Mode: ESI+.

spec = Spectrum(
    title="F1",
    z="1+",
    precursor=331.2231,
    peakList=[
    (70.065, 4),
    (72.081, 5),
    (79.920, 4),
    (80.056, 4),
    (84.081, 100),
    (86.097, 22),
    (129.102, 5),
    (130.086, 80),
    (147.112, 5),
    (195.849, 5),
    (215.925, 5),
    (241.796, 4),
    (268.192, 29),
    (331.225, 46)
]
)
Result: Likely formula C16H30N2O5 ([M+H]+, ion C16H31N2O5+). Likely class: Carboxylic acids and derivatives. Estimated probability 0.96. Eluted at 70 s.
Possible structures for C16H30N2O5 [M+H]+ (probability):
- NC(CCCCNC(=O)CCCCCCCCC(=O)O)C(=O)O (in silico), p=0.12
- NCCCCC(NC(=O)CCCCCCCCC(=O)O)C(=O)O (in silico), p=0.07
- not listed, p=0.81
Peaks:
- 72.081: C4H10N+
- 84.081: C5H10N+
- 86.097: C5H12N+
- 129.102: C6H13N2O+
- 130.086: C6H12NO2+
- 147.112: C6H15N2O2+
- 268.192: C15H26NO3+
- 331.225: C16H31N2O5+ (precursor)

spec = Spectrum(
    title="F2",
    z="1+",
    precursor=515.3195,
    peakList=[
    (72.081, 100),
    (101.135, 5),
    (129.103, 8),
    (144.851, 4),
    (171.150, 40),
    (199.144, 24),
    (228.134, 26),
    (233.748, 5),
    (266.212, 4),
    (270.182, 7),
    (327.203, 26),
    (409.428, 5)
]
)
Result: Likely formula C23H42N6O7 ([M+H]+, ion C23H43N6O7+). Estimated probability 0.94. Eluted at 115 s.
Peaks:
- 72.081: C4H10N+
- 129.103: C6H13N2O+
- 171.150: C9H19N2O+
- 199.144: C10H19N2O2+
- 228.134: C10H18N3O3+
- 266.212: C16H28NO2+
- 270.182: C13H24N3O3+
- 327.203: C15H27N4O4+

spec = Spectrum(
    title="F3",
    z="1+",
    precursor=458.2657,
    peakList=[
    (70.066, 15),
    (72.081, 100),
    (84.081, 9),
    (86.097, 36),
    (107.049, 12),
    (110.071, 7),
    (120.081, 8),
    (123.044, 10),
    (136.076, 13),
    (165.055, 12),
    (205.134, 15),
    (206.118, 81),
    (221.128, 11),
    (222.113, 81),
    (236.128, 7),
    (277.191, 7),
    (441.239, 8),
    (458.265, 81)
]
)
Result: Likely formula C25H35N3O5 ([M+H]+, ion C25H36N3O5+). Likely class: Phenols. Estimated probability 0.98. Eluted at 153 s.
Possible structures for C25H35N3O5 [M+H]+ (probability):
- NCCCCN(CCCNC(=O)CCc1ccc(O)cc1)C(=O)CCc1ccc(O)c(O)c1 (in silico), p=0.10
- NCCCCN(CCCNC(=O)CCc1ccc(O)c(O)c1)C(=O)CCc1ccc(O)cc1 (in silico), p=0.06
- not listed, p=0.84
Peaks:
- 70.066: C4H8N+
- 72.081: C4H10N+
- 84.081: C5H10N+
- 86.097: C5H12N+
- 107.049: C7H7O+
- 110.071: C5H8N3+
- 120.081: C8H10N+
- 123.044: C7H7O2+
- 136.076: C8H10NO+
- 165.055: C9H9O3+
- 205.134: C12H17N2O+
- 206.118: C12H16NO2+
- 221.128: C12H17N2O2+
- 222.113: C12H16NO3+
- 236.128: C13H18NO3+
- 277.191: C16H25N2O2+
- 441.239: C25H33N2O5+
- 458.265: C25H36N3O5+ (precursor)

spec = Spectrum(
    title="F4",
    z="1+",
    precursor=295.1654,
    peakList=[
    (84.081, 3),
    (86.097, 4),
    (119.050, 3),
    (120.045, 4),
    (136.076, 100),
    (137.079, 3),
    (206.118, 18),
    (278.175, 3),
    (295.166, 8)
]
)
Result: Tentative: H-Tyr-Ile-OH (C15H22N2O4, [M+H]+), c1cc(CC(N)C(=O)NC(C(=O)O)C(C)CC)ccc1O, or a close isomer. The spectrum does not separate it from H-Tyr-Leu-OH (CC(C)CC(NC(=O)C(N)Cc1ccc(O)cc1)C(=O)O). Belongs to Organic acids and derivatives > Carboxylic acids and derivatives. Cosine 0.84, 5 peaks. Eluted at 107 s.
Peaks:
- 86.097: C5H12N+
- 119.050: C8H7O+
- 120.045: C7H6NO+
- 136.076: C8H10NO+
- 295.166: C15H23N2O4+ (precursor)

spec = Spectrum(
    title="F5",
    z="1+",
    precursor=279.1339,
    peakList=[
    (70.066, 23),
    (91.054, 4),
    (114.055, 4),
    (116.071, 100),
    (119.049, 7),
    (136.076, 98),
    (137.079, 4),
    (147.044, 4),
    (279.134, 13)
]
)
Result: [M+H]+ of tyrosyl-proline (C14H18N2O4); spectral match. NC(Cc1ccc(O)cc1)C(=O)N1CCCC1C(=O)O. Belongs to Organic acids and derivatives / Carboxylic acids and derivatives. Eluted at 33 s.
Peaks:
- 70.066: C4H8N+ pyrrolinium (proline/pyrrolidine immonium)
- 91.054: C7H7+ benzyl/tropylium
- 114.055: C5H8NO2+ from *N1CCCC1C(=O)O
- 116.071: C5H10NO2+ from *N1CCCC1C(=O)O
- 119.049: C8H7O+
- 136.076: C8H10NO+ tyrosine immonium
- 147.044: C9H7O2+
- 279.134: C14H19N2O4+ (precursor)

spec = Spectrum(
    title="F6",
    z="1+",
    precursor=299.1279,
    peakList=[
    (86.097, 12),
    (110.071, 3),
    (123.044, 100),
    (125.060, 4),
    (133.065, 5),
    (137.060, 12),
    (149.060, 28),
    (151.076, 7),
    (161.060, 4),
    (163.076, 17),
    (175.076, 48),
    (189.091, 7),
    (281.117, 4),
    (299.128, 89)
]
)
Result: Precursor ion composition C18H19O4+; no structure assigned. Eluted at 149 s.
Peaks:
- 123.044: C7H7O2+
- 125.060: C7H9O2+
- 133.065: C9H9O+
- 137.060: C8H9O2+
- 149.060: C9H9O2+
- 151.076: C9H11O2+
- 163.076: C10H11O2+
- 175.076: C11H11O2+
- 189.091: C12H13O2+
- 281.117: C18H17O3+
- 299.128: C18H19O4+ (precursor)

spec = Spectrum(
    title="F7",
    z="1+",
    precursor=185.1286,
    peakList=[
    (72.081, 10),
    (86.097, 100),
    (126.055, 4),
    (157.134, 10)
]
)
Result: Composition C9H17N2O2+; not identified further. Likely class: Carboxylic acids and derivatives. Estimated probability 1.00. Eluted at 31 s.
Peaks:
- 72.081: C4H10N+
- 86.097: C5H12N+
- 126.055: C6H8NO2+
- 157.134: C8H17N2O+

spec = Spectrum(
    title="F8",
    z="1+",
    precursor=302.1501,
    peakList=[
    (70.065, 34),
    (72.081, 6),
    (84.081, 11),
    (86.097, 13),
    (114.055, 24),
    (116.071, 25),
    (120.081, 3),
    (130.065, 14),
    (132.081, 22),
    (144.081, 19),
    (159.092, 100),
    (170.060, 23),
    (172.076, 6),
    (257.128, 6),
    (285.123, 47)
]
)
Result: Formula C16H19N3O3, ion [M+H]+. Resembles trp-pro (NC(Cc1c[nH]c2ccccc12)C(=O)N1CCCC1C(=O)O) but not peak for peak; possibly an isomer. Belongs to Organic acids and derivatives > Carboxylic acids and derivatives. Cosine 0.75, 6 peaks. Eluted at 150 s.
Peaks:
- 132.081: C9H10N+
- 144.081: C10H10N+
- 159.092: C10H11N2+
- 170.060: C11H8NO+
- 257.128: C15H17N2O2+
- 285.123: C16H17N2O3+

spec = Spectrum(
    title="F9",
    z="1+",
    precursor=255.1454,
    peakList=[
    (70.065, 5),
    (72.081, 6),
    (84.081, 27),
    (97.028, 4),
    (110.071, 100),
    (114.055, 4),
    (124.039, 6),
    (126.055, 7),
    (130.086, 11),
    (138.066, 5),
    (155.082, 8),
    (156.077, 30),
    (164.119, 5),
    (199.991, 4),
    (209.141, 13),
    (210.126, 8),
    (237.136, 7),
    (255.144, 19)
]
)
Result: C11H18N4O3, [M+H]+: histidyl-dl-valine or an isomer (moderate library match). CC(C)C(NC(=O)C(N)Cc1cnc[nH]1)C(=O)O. Class: Carboxylic acids and derivatives. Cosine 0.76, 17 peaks. Eluted at 19 s.
Peaks:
- 70.065: C4H8N+
- 72.081: C4H10N+
- 84.081: C5H10N+
- 110.071: C5H8N3+
- 130.086: C6H12NO2+
- 138.066: C6H8N3O+
- 156.077: C6H10N3O2+
- 164.119: C9H14N3+
- 209.141: C10H17N4O+
- 237.136: C11H17N4O2+
- 255.144: C11H19N4O3+ (precursor)

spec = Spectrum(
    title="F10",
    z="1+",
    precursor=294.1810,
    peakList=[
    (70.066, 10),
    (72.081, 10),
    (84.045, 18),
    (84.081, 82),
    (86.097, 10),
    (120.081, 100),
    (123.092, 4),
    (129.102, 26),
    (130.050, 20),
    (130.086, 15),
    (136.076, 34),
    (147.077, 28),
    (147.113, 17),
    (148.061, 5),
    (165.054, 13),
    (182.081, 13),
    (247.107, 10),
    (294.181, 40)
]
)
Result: Likely formula C15H23N3O3 ([M+H]+, ion C15H24N3O3+). Likely class: Carboxylic acids and derivatives. Estimated probability 0.90. Eluted at 28 s.
Possible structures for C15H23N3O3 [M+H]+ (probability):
- phenylalanyllysine, NCCCCC(NC(=O)C(N)Cc1ccccc1)C(=O)O, p=0.39
- Lysylphenylalanine, NCCCCC(N)C(=O)NC(Cc1ccccc1)C(=O)O, p=0.25
- NC(CCCCNC(=O)C(N)Cc1ccccc1)C(=O)O, p=0.03
- not listed, p=0.33
Peaks:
- 70.066: C4H8N+
- 72.081: C4H10N+
- 84.045: C4H6NO+
- 84.081: C5H10N+
- 86.097: C5H12N+
- 120.081: C8H10N+
- 123.092: C7H11N2+
- 129.102: C6H13N2O+
- 130.050: C5H8NO3+
- 130.086: C6H12NO2+
- 136.076: C8H10NO+
- 147.077: C5H11N2O3+
- 147.113: C6H15N2O2+
- 165.054: C9H9O3+
- 182.081: C9H12NO3+
- 294.181: C15H24N3O3+ (precursor)

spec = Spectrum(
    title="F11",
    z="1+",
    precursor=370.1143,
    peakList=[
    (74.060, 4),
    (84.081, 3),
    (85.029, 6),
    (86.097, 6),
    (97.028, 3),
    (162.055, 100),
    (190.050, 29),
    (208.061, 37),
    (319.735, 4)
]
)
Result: Likely formula C16H19NO9 ([M+H]+, ion C16H20NO9+). Estimated probability 0.98. Eluted at 68 s.
Possible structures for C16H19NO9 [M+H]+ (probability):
- 7-hydroxy-2-oxindole-3-acetic acid beta-glucoside, O=C(O)CC1C(=O)Nc2c(OC3OC(CO)C(O)C(O)C3O)cccc21, p=0.22
- not listed, p=0.78
Peaks:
- 85.029: C4H5O2+
- 86.097: C5H12N+
- 162.055: C9H8NO2+
- 190.050: C10H8NO3+
- 208.061: C10H10NO4+

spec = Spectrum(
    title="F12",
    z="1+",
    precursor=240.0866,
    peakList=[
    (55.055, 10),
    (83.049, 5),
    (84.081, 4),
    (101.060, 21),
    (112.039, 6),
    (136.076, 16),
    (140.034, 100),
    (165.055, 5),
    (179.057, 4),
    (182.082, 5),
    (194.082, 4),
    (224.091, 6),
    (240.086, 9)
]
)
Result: Likely formula C11H13NO5 ([M+H]+, ion C11H14NO5+). Likely class: Pyridines and derivatives. Estimated probability 0.97. Eluted at 22 s.
Peaks:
- 55.055: C4H7+
- 83.049: C5H7O+
- 84.081: C5H10N+
- 101.060: C5H9O2+
- 112.039: C5H6NO2+
- 136.076: C8H10NO+
- 140.034: C6H6NO3+
- 165.055: C9H9O3+
- 182.082: C9H12NO3+
- 194.082: C10H12NO3+
- 240.086: C11H14NO5+ (precursor)

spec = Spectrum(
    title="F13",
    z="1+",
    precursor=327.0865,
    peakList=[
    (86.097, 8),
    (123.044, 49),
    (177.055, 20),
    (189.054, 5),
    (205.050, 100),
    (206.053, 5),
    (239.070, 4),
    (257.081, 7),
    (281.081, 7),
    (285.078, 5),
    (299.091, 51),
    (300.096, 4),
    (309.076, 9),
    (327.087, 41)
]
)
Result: Composition C18H15O6+; not identified further. Estimated probability 0.99. Eluted at 163 s.
Peaks:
- 123.044: C7H7O2+
- 177.055: C10H9O3+
- 189.054: C11H9O3+
- 205.050: C11H9O4+
- 239.070: C15H11O3+
- 257.081: C15H13O4+
- 281.081: C17H13O4+
- 299.091: C17H15O5+
- 309.076: C18H13O5+
- 327.087: C18H15O6+ (precursor)

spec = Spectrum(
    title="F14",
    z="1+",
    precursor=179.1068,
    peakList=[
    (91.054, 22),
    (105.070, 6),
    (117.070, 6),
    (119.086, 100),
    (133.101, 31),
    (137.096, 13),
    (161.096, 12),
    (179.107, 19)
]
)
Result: Level 3: related to the [M+H-H2O]+ ion of 3-hydroxy-4,6-nonadienoic acid, CCC=CC=CC(O)CC(=O)O, with +C2H2 (+26.0157 Da). That gives C11H15O2+. Probably C2H2 more (two carbons and a double bond); the site is not known. The formula is firmer than the structure. Eluted at 163 s.
Peaks:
- 91.054: C7H7+
- 105.070: C8H9+
- 117.070: C9H9+
- 119.086: C9H11+
- 133.101: C10H13+
- 137.096: C9H13O+
- 161.096: C11H13O+
- 179.107: C11H15O2+ (precursor)

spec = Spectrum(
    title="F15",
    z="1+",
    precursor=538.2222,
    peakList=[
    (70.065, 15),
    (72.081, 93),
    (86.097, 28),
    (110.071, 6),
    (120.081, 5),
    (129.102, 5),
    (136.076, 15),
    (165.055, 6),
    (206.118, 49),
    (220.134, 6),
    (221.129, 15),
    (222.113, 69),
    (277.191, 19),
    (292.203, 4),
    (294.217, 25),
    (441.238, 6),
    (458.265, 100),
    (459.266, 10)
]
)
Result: Likely formula C25H35N3O8S ([M+H]+, ion C25H36N3O8S+). Estimated probability 0.93. Eluted at 154 s.
Peaks:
- 70.065: C4H8N+
- 72.081: C4H10N+
- 86.097: C5H12N+
- 110.071: C5H8N3+
- 120.081: C8H10N+
- 129.102: C6H13N2O+
- 136.076: C8H10NO+
- 165.055: C9H9O3+
- 206.118: C12H16NO2+
- 220.134: C13H18NO2+
- 221.129: C12H17N2O2+
- 222.113: C12H16NO3+
- 277.191: C16H25N2O2+
- 294.217: C16H28N3O2+
- 441.238: C25H33N2O5+
- 458.265: C25H36N3O5+

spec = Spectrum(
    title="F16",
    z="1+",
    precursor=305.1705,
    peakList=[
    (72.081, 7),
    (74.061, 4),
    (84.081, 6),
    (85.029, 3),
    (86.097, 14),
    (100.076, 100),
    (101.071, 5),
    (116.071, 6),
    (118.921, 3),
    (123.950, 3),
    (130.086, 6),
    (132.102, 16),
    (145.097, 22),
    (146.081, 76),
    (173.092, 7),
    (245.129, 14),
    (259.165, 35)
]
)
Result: Likely formula C13H24N2O6 ([M+H]+, ion C13H25N2O6+). Likely class: Carboxylic acids and derivatives. Estimated probability 0.98. Eluted at 55 s.
Possible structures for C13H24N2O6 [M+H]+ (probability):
- CCC(C)C(NC(=O)C(NC(C)C(=O)O)C(C)O)C(=O)O (in silico), p=0.05
- CCC(C)C(NC(=O)C(C)NC(C(=O)O)C(C)O)C(=O)O (in silico), p=0.05
- not listed, p=0.90
Peaks:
- 72.081: C4H10N+
- 74.061: C3H8NO+
- 84.081: C5H10N+
- 86.097: C5H12N+
- 100.076: C5H10NO+
- 101.071: C4H9N2O+
- 116.071: C5H10NO2+
- 130.086: C6H12NO2+
- 132.102: C6H14NO2+
- 145.097: C6H13N2O2+
- 146.081: C6H12NO3+
- 173.092: C7H13N2O3+
- 259.165: C12H23N2O4+

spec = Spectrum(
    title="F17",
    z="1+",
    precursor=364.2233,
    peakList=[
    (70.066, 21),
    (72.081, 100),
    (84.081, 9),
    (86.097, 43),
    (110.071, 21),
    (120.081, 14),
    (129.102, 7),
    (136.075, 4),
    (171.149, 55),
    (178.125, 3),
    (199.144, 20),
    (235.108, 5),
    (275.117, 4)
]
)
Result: Likely formula C19H29N3O4 ([M+H]+, ion C19H30N3O4+). Likely class: Polypeptides. Estimated probability 0.98. Eluted at 167 s.
Possible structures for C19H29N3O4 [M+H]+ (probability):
- Val-Val-Phe, CC(C)C(N)C(=O)NC(C(=O)NC(Cc1ccccc1)C(=O)O)C(C)C, p=0.18
- not listed, p=0.82
Peaks:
- 70.066: C4H8N+
- 72.081: C4H10N+
- 84.081: C5H10N+
- 86.097: C5H12N+
- 110.071: C5H8N3+
- 120.081: C8H10N+
- 129.102: C6H13N2O+
- 136.075: C8H10NO+
- 171.149: C9H19N2O+
- 199.144: C10H19N2O2+
- 235.108: C12H15N2O3+

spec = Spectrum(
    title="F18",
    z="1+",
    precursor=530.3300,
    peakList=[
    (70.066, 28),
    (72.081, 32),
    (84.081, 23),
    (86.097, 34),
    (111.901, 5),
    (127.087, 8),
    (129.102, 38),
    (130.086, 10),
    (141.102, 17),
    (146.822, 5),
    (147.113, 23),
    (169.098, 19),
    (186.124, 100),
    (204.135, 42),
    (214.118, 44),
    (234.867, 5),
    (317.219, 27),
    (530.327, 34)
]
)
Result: Likely formula C23H43N7O7 ([M+H]+, ion C23H44N7O7+). Likely class: Polypeptides. Estimated probability 1.00. Eluted at 30 s.
Peaks:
- 70.066: C4H8N+
- 72.081: C4H10N+
- 84.081: C5H10N+
- 86.097: C5H12N+
- 127.087: C6H11N2O+
- 129.102: C6H13N2O+
- 130.086: C6H12NO2+
- 141.102: C7H13N2O+
- 147.113: C6H15N2O2+
- 169.098: C8H13N2O2+
- 186.124: C8H16N3O2+
- 204.135: C8H18N3O3+
- 317.219: C14H29N4O4+
- 530.327: C23H44N7O7+ (precursor)

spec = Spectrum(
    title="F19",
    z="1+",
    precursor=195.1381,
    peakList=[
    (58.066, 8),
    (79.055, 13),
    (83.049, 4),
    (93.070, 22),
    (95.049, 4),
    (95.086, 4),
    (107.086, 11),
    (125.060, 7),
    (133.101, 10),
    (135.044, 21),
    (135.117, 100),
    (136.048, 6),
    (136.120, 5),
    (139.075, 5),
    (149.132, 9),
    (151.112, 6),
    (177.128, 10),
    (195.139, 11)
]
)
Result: Composition C12H19O2+; not identified further. Estimated probability 1.00. Eluted at 160 s.
Peaks:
- 79.055: C6H7+
- 83.049: C5H7O+
- 93.070: C7H9+
- 95.049: C6H7O+
- 95.086: C7H11+
- 107.086: C8H11+
- 125.060: C7H9O2+
- 133.101: C10H13+
- 135.117: C10H15+
- 139.075: C8H11O2+
- 149.132: C11H17+
- 151.112: C10H15O+
- 177.128: C12H17O+
- 195.139: C12H19O2+ (precursor)

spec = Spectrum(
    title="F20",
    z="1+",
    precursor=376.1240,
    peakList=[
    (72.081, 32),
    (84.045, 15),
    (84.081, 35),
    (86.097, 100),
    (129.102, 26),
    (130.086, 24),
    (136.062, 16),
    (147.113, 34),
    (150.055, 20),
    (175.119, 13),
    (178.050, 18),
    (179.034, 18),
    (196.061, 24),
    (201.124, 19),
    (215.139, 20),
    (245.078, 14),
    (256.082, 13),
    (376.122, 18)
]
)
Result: Composition C15H22NO10+; not identified further. Estimated probability 0.96. Eluted at 24 s.
Possible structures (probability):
- CC(=O)NC1C(O)CC(O)(C(=O)O)OC1C(OC(C)=O)C(O)COC(C)=O as [M+H-H2O]+, p=0.07
- CC(=O)NC1C(OC(C)=O)CC2(O)OC1C(C(O)COC(C)=O)OC2=O as [M+H]+, p=0.03
- not listed, p=0.90
Peaks:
- 72.081: C4H10N+
- 84.045: C4H6NO+
- 84.081: C5H10N+
- 86.097: C5H12N+
- 130.086: C6H12NO2+
- 150.055: C8H8NO2+
- 178.050: C9H8NO3+
- 179.034: C9H7O4+
- 196.061: C9H10NO4+
- 256.082: C11H14NO6+
- 376.122: C15H22NO10+ (precursor)

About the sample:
Species: Mus musculus
Acquired on: Q Exactive
Preparation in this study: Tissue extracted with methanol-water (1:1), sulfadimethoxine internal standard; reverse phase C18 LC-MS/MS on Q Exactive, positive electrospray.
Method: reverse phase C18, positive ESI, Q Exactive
Extract: methanol-water (1:1)
Dataset: ABX 3D Mouse Plates 1-16
Repository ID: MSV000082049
